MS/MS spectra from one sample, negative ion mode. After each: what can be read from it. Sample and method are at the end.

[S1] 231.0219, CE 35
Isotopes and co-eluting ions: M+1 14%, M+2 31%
m/z = 48.923, y = 0.023
m/z = 59.014, y = 0.081, annotation = C2H3O2-
m/z = 61.923, y = 0.021
m/z = 71.014, y = 0.024, annotation = C3H3O2-
m/z = 79.957, y = 0.030
m/z = 80.965, y = 0.024
m/z = 91.019, y = 0.229
m/z = 92.026, y = 0.209, annotation = C6H4O-•
m/z = 93.034, y = 0.024, annotation = C6H5O-
m/z = 120.021, y = 0.040, annotation = C7H4O2-•
m/z = 167.050, y = 0.055, annotation = C12H7O- loss of CHClO
m/z = 195.045, y = 0.041, annotation = C13H7O2- loss of HCl
m/z = 231.021, y = 1.000, annotation = precursor
Result: Ion C13H8ClO2-, likely [M-H]- of C13H9ClO2; structure open. RT 73 s.
Structure candidates for C13H9ClO2 [M-H]-, most likely first: 4-Chloro-4'-hydroxybenzophenone, O=C(c1ccc(O)cc1)c1ccc(Cl)cc1, p=0.21; (2-chlorophenyl)-(4-hydroxyphenyl)methanone, O=C(c1ccc(O)cc1)c1ccccc1Cl, p=0.04; (3-chlorophenyl)-(4-hydroxyphenyl)methanone, O=C(c1ccc(O)cc1)c1cccc(Cl)c1, p=0.04; something else, p=0.71

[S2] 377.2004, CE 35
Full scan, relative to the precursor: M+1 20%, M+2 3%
m/z = 96.960, y = 1.000, annotation = HO4S-
m/z = 377.200, y = 0.099, annotation = precursor
Result: Ion C18H33O6S-, likely [M-H]- of C18H34O6S; structure open. Class: Fatty Acyls. RT 76 s.
Structure candidates for C18H34O6S [M-H]-, most likely first: 12-sulfooxyoctadec-9-enoic acid, CCCCCCC(CC=CCCCCCCCC(=O)O)OS(=O)(=O)O, p=0.11; CCCCCC=CCC(CCCCCCCCC(=O)O)OS(=O)(=O)O (in silico), p=0.10; sulfo (Z,12R)-12-hydroxyoctadec-9-enoate, CCCCCCC(O)CC=CCCCCCCCC(=O)OS(=O)(=O)O, p=0.03; something else, p=0.76

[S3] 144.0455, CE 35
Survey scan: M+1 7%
m/z = 41.003, y = 0.021, annotation = C2HO-
m/z = 41.998, y = 0.009, annotation = CNO-
m/z = 57.975, y = 0.006
m/z = 61.988, y = 0.055
m/z = 65.998, y = 0.025, annotation = C3NO- loss of C6H6
m/z = 115.042, y = 0.019, annotation = C8H5N-•
m/z = 116.050, y = 0.063, annotation = C8H6N- loss of CO
m/z = 117.034, y = 0.014, annotation = C8H5O- loss of HCN
m/z = 126.034, y = 0.052
m/z = 142.029, y = 0.012
m/z = 144.045, y = 1.000, annotation = precursor
Result: The ion is C9H6NO-. RT 77 s.

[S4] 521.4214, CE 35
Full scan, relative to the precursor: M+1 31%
m/z = 71.013, y = 0.029, annotation = C3H3O2-
m/z = 83.050, y = 0.028, annotation = C5H7O-
m/z = 97.065, y = 0.057, annotation = C6H9O-
m/z = 113.097, y = 0.031, annotation = C7H13O-
m/z = 143.071, y = 0.044, annotation = C7H11O3-
m/z = 224.061, y = 0.058
m/z = 225.222, y = 0.029, annotation = C15H29O-
m/z = 241.180, y = 0.027, annotation = C14H25O3-
m/z = 249.185, y = 0.030, annotation = C16H25O2-
m/z = 267.195, y = 0.107, annotation = C16H27O3-
m/z = 271.227, y = 0.084, annotation = C16H31O3-
m/z = 279.232, y = 0.052, annotation = C18H31O2-
m/z = 297.242, y = 0.062, annotation = C18H33O3-
m/z = 317.284, y = 0.032, annotation = C22H37O-
m/z = 335.295, y = 0.040, annotation = C22H39O2-
m/z = 347.331, y = 0.051, annotation = C24H43O-
m/z = 359.331, y = 0.033, annotation = C25H43O-
m/z = 363.289, y = 0.028, annotation = C23H39O3-
m/z = 377.341, y = 0.036, annotation = C25H45O2-
m/z = 391.320, y = 0.046, annotation = C25H43O3-
m/z = 403.320, y = 0.046, annotation = C26H43O3-
m/z = 405.336, y = 0.035, annotation = C26H45O3-
m/z = 421.331, y = 0.031, annotation = C26H45O4-
m/z = 459.420, y = 0.074, annotation = C31H55O2- loss of CH2O3
m/z = 477.430, y = 0.034, annotation = C31H57O3- loss of CO2
m/z = 485.399, y = 0.032, annotation = C32H53O3- loss of 2 H2O
m/z = 503.409, y = 0.161, annotation = C32H55O4- loss of H2O
m/z = 521.419, y = 1.000, annotation = precursor
Result: Ion formula probably C32H57O5-. RT 79 s.

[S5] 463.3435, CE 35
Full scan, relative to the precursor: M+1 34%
m/z = 57.034, y = 0.062, annotation = C3H5O-
m/z = 59.013, y = 0.084, annotation = C2H3O2-
m/z = 95.976, y = 0.042
m/z = 101.024, y = 0.049, annotation = C4H5O3-
m/z = 113.097, y = 0.146, annotation = C7H13O-
m/z = 121.102, y = 0.040, annotation = C9H13-
m/z = 121.991, y = 0.045
m/z = 127.112, y = 0.051, annotation = C8H15O-
m/z = 139.112, y = 0.085, annotation = C9H15O-
m/z = 141.128, y = 0.079, annotation = C9H17O-
m/z = 167.107, y = 0.061, annotation = C10H15O2-
m/z = 171.102, y = 0.068, annotation = C9H15O3-
m/z = 181.123, y = 0.046, annotation = C11H17O2-
m/z = 183.102, y = 0.043, annotation = C10H15O3-
m/z = 185.118, y = 0.065, annotation = C10H17O3-
m/z = 195.175, y = 0.075, annotation = C13H23O-
m/z = 223.169, y = 0.058, annotation = C14H23O2-
m/z = 241.180, y = 0.199, annotation = C14H25O3-
m/z = 277.216, y = 0.103, annotation = C18H29O2-
m/z = 279.232, y = 0.107, annotation = C18H31O2-
m/z = 295.227, y = 0.088, annotation = C18H31O3-
m/z = 297.242, y = 0.054, annotation = C18H33O3-
m/z = 319.263, y = 0.047, annotation = C21H35O2-
m/z = 347.258, y = 0.076, annotation = C22H35O3-
m/z = 401.342, y = 0.091, annotation = C27H45O2- loss of CH2O3
m/z = 419.352, y = 0.316, annotation = C27H47O3- loss of CO2
m/z = 445.331, y = 0.143, annotation = C28H45O4- loss of H2O
m/z = 463.342, y = 1.000, annotation = precursor
Result: Ion C28H47O5-, likely [M-H]- of C28H48O5; structure open. RT 81 s.

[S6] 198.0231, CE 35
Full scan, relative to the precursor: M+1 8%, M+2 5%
m/z = 41.003, y = 0.140, annotation = C2HO-
m/z = 63.962, y = 0.084
m/z = 92.050, y = 0.477, annotation = C6H6N-
m/z = 134.061, y = 1.000, annotation = C8H8NO- loss of O2S
m/z = 198.022, y = 0.064, annotation = precursor
Result: The ion is C8H8NO3S-. Class: Benzene and substituted derivatives. RT 81 s.

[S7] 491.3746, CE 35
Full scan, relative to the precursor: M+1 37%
m/z = 59.013, y = 0.036, annotation = C2H3O2-
m/z = 83.050, y = 0.032, annotation = C5H7O-
m/z = 95.050, y = 0.024, annotation = C6H7O-
m/z = 97.065, y = 0.162, annotation = C6H9O-
m/z = 101.024, y = 0.034, annotation = C4H5O3-
m/z = 113.097, y = 0.069, annotation = C7H13O-
m/z = 143.071, y = 0.173, annotation = C7H11O3-
m/z = 151.112, y = 0.024, annotation = C10H15O-
m/z = 179.180, y = 0.039, annotation = C13H23-
m/z = 195.175, y = 0.149, annotation = C13H23O-
m/z = 197.190, y = 0.024, annotation = C13H25O-
m/z = 205.159, y = 0.055, annotation = C14H21O-
m/z = 223.170, y = 0.120, annotation = C14H23O2-
m/z = 225.185, y = 0.028, annotation = C14H25O2-
m/z = 241.180, y = 0.561, annotation = C14H25O3-
m/z = 249.185, y = 0.370, annotation = C16H25O2-
m/z = 251.201, y = 0.026, annotation = C16H27O2-
m/z = 265.180, y = 0.033, annotation = C16H25O3-
m/z = 267.195, y = 0.391, annotation = C16H27O3-
m/z = 269.211, y = 0.032, annotation = C16H29O3-
m/z = 305.248, y = 0.038, annotation = C20H33O2-
m/z = 375.289, y = 0.029, annotation = C24H39O3-
m/z = 429.372, y = 0.047, annotation = C29H49O2- loss of CH2O3
m/z = 447.383, y = 0.098, annotation = C29H51O3- loss of CO2
m/z = 473.362, y = 0.095, annotation = C30H49O4- loss of H2O
m/z = 491.373, y = 1.000, annotation = precursor
Result: The ion is C30H51O5-. RT 82 s.

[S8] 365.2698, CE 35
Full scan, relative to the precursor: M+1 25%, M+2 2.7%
m/z = 59.013, y = 0.167, annotation = C2H3O2-
m/z = 83.050, y = 0.082, annotation = C5H7O-
m/z = 97.065, y = 0.090, annotation = C6H9O-
m/z = 109.065, y = 0.113, annotation = C7H9O-
m/z = 141.091, y = 0.060, annotation = C8H13O2-
m/z = 151.112, y = 0.040, annotation = C10H15O-
m/z = 223.169, y = 0.046, annotation = C14H23O2-
m/z = 223.206, y = 0.057, annotation = C15H27O-
m/z = 249.221, y = 0.126, annotation = C17H29O-
m/z = 303.268, y = 0.220, annotation = C21H35O- loss of CH2O3
m/z = 321.279, y = 1.000, annotation = C21H37O2- loss of CO2
m/z = 347.258, y = 0.136, annotation = C22H35O3- loss of H2O
m/z = 365.268, y = 0.974, annotation = precursor
Result: Ion C22H37O4-, likely [M-H]- of C22H38O4; structure open. Class: Fatty Acyls. RT 82 s.

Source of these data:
Organism: Homo sapiens
Instrument: Thermo Orbitrap Fusion Lumos Tribrid
Method: HILIC negative
Material: bone marrow serum
Treatment: CD19 CAR T cell therapy
Time: day 28 after CAR T infusion
Clinical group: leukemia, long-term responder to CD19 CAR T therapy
This injection: sample source: Bone marrow serum
Dataset: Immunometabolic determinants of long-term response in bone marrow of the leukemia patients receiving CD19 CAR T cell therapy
